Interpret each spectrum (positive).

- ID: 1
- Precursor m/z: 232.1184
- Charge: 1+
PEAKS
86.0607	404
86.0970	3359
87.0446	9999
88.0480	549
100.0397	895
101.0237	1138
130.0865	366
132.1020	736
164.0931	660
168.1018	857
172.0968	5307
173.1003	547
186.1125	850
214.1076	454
Ion C10H18NO5+, likely [M+H]+ of C10H17NO5; structure open. Class: Carboxylic acids and derivatives. RT 128 s.
Ranked candidates for C10H17NO5 [M+H]+: 2-[acetyl(2-acetyloxyethyl)amino]ethyl acetate, CC(=O)OCCN(CCOC(C)=O)C(C)=O, p=0.51; not listed, p=0.49

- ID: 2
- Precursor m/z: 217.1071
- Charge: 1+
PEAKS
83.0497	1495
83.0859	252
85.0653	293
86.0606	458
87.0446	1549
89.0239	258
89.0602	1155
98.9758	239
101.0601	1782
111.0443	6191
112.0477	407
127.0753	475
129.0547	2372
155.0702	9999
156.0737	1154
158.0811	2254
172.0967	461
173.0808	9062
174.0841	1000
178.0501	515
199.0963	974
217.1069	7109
The ion is C10H17O5+. RT 131 s.

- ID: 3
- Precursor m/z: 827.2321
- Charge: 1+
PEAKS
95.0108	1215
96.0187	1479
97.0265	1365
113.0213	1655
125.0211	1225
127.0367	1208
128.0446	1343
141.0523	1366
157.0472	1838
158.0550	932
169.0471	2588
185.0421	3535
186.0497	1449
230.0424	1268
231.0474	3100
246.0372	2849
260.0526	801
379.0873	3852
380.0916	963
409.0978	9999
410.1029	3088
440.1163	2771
Not annotated. RT 145 s.

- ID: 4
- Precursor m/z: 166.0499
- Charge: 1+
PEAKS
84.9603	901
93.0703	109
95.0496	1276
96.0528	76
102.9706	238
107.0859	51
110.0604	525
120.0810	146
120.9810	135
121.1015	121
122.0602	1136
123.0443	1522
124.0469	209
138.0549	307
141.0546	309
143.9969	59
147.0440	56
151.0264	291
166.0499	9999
The ion is C8H8NO3+. Class: Benzoxazoles. May be an in-source fragment. RT 135 s.

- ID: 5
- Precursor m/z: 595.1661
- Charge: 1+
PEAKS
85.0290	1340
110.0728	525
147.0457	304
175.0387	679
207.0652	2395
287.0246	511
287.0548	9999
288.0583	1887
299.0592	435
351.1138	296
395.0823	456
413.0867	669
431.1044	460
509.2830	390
The ion is C27H31O15+. Class: Flavonoids. RT 165 s.

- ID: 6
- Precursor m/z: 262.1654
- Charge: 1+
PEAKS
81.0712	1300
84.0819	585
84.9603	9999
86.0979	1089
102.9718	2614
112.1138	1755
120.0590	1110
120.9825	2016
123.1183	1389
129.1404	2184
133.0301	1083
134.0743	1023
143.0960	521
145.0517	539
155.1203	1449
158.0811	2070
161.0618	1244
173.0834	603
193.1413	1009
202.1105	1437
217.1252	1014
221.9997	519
No annotation. RT 135 s.

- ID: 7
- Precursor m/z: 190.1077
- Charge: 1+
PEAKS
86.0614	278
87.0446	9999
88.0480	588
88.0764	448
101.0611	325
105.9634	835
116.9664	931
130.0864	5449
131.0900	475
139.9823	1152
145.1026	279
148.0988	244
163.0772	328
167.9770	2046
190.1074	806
The ion is C8H16NO4+. Class: Carboxylic acids and derivatives. RT 157 s.

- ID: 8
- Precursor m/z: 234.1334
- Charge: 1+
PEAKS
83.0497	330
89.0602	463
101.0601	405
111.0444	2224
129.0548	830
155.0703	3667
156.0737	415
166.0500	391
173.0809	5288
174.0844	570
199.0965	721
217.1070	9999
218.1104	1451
The ion is C10H20NO5+. RT 134 s.

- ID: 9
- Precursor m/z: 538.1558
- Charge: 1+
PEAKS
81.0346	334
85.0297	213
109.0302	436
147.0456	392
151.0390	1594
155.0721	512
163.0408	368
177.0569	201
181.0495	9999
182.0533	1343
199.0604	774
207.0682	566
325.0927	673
The ion is C24H28NO13+. RT 177 s.

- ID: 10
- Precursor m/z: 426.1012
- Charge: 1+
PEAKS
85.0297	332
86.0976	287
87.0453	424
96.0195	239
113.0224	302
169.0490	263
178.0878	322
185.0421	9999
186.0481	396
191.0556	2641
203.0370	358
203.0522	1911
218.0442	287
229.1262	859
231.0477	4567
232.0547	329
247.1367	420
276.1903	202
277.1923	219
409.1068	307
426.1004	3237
Ion C16H21NNaO11+, likely [M+Na]+ of C16H21NO11; structure open. Class: Organooxygen compounds. RT 125 s.
Ranked candidates for C16H21NO11 [M+Na]+: COc1ccc2c(c1OC)OC(OC1OC(CO)C(O)C(O)C1O)C(=O)N2O, p=0.46; COc1ccc2c(c1)OC(O)(C1(O)C(O)OC(CO)C(O)C1O)C(=O)N2OC, p=0.05; COc1cc2c(cc1OC)N(O)C(=O)C(OC1OC(CO)C(O)C(O)C1O)O2 (in silico), p=0.04; COc1c(CO)ccc2c1OC(OC1OC(CO)C(O)C(O)C1O)C(=O)N2O, p=0.04; not listed, p=0.41

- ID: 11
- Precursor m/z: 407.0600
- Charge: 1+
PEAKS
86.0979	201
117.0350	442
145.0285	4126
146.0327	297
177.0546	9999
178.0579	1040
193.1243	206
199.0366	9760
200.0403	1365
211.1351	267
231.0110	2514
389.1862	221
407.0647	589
Ion C16H16NaO11+, likely [M+Na]+ of C16H16O11; structure open. RT 127 s.
Ranked candidates for C16H16O11 [M+Na]+: 2-Feruloylhydroxycitric acid, COc1cc(C=CC(=O)OC(C(=O)O)C(O)(CC(=O)O)C(=O)O)ccc1O, p=0.45; not listed, p=0.55

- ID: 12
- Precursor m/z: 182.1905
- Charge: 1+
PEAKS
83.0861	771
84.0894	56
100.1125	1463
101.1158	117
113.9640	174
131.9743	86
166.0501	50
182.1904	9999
The ion is C12H24N+. Class: Organonitrogen compounds. RT 144 s.

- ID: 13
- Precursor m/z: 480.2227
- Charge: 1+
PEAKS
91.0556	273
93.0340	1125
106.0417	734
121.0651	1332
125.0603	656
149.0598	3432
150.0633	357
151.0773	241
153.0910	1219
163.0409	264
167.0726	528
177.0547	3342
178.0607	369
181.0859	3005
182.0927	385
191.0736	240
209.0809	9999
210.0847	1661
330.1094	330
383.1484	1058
Ion C24H34NO9+, likely [M+NH4]+ of C24H30O9; structure open. RT 133 s.

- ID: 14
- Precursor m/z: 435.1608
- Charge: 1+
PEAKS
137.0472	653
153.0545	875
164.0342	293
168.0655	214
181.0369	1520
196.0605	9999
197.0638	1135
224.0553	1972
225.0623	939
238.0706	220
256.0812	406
Ion C17H27N2O11+, likely [M+NH4]+ of C17H23NO11; structure open. RT 138 s.
Ranked candidates for C17H23NO11 [M+NH4]+: HDM2BOA-glucoside, COc1ccc2c(c1OC)OC(OC1OC(CO)C(O)C(O)C1O)C(=O)N2OC, p=0.48; not listed, p=0.52

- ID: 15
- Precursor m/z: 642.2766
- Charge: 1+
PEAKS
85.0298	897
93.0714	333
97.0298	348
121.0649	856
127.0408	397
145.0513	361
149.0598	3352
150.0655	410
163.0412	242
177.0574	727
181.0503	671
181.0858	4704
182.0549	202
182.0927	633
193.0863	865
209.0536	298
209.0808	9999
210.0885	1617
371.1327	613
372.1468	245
Ion C30H44NO14+, likely [M+NH4]+ of C30H40O14; structure open. RT 130 s.

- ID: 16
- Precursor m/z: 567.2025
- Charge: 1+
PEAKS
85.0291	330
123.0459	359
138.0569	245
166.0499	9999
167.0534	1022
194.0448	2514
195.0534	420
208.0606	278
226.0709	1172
Ion C22H35N2O15+, likely [M+NH4]+ of C22H31NO15; structure open. Class: Benzoxazines. RT 126 s.
Ranked candidates for C22H31NO15 [M+NH4]+: COc1ccc2c(c1)OC(OC1OC(CO)C(O)C(OC3OC(CO)C(O)C(O)C3O)C1O)C(=O)N2OC (in silico), p=0.07; COc1ccc2c(c1)OC(OC1OC(COC3OC(CO)C(O)C(O)C3O)C(O)C(O)C1O)C(=O)N2OC (in silico), p=0.05; COc1ccc2c(c1)OC(OC1OC(CO)C(OC3OC(CO)C(O)C(O)C3O)C(O)C1O)C(=O)N2OC (in silico), p=0.04; not listed, p=0.84

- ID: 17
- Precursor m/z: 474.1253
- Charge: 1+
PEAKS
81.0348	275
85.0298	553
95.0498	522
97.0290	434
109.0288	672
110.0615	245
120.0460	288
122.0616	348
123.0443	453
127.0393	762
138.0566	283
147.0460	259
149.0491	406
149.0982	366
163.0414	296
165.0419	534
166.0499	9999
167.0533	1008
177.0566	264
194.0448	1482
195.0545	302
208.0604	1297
The ion is C19H24NO13+. Class: Organooxygen compounds. RT 164 s.

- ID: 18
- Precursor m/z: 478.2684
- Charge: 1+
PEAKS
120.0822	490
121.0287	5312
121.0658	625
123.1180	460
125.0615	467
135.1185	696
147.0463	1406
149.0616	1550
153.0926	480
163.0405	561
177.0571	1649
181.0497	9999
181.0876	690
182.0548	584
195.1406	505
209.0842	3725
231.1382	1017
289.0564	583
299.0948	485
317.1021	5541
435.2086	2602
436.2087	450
No confident match or formula. RT 177 s.

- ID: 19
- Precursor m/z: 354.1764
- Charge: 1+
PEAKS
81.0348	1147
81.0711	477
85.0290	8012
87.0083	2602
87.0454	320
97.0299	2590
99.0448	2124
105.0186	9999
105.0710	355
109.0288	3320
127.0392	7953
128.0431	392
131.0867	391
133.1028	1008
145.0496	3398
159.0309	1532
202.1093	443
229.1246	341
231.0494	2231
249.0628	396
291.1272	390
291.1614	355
Ion C14H28NO9+, likely [M+NH4]+ of C14H24O9; structure open. Class: Fatty Acyls. RT 155 s.
Ranked candidates for C14H24O9 [M+NH4]+: CC(C)CCOC1OC(COC(=O)CC(=O)O)C(O)C(O)C1O (in silico), p=0.07; CCCCCOC1OC(COC(=O)CC(=O)O)C(O)C(O)C1O (in silico), p=0.05; not listed, p=0.88

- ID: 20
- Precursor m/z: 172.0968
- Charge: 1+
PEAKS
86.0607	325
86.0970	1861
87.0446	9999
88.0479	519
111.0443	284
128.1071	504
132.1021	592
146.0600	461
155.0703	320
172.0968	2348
The ion is C8H14NO3+. May be an in-source fragment. RT 128 s.

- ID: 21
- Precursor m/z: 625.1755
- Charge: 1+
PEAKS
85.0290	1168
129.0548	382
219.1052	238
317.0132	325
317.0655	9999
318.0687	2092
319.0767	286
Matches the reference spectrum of isorhamnetin-3-O-rutinoside. Formula C28H32O16, ion [M+H]+, structure OC1C(OCC2OC(Oc3c(-c4ccc(O)c(OC)c4)oc4cc(O)cc(O)c4c3=O)C(O)C(O)C2O)OC(C)C(O)C1O. Regioisomers cannot be ruled out by MS2. Belongs to Phenylpropanoids and polyketides > Flavonoids. RT 164 s.

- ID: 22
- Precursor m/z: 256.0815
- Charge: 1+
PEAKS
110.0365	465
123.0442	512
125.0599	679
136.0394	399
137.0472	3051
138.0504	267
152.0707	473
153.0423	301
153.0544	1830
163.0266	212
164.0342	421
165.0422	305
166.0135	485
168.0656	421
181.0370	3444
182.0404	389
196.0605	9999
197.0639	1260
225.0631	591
Ion C11H14NO6+, likely [M+H]+ of C11H13NO6; structure open. RT 136 s.

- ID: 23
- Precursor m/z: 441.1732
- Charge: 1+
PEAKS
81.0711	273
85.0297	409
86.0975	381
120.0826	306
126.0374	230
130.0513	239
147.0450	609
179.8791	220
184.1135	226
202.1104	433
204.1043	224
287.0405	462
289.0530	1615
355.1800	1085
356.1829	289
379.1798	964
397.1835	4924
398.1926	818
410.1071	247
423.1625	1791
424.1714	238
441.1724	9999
Ion C19H30NaO10+, likely [M+Na]+ of C19H30O10; structure open. RT 165 s.
Ranked candidates for C19H30O10 [M+Na]+: CC(C)C1=CC(OC2OC(COC(=O)CC(=O)O)C(O)C(O)C2O)C(C)(O)CC1, p=0.09; C=CC(C)(O)CCC=C(C)COC1OC(COC(=O)CC(=O)O)C(O)C(O)C1O (in silico), p=0.04; not listed, p=0.87

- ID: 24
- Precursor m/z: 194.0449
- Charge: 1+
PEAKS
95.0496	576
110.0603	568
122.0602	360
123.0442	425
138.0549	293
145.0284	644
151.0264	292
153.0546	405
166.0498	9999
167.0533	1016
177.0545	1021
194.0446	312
The ion is C9H8NO4+. RT 142 s.

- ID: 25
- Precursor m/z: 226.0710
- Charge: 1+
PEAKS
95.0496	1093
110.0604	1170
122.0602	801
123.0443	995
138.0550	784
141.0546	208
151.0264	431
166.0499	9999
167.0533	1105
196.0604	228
The ion is C10H12NO5+. RT 146 s.

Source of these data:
Organism or sample type: Zea mays
MS platform: Q-Exactive
Health: healthy
Method: Q-Exactive LC-MS/MS
Project: 3D-Maize I
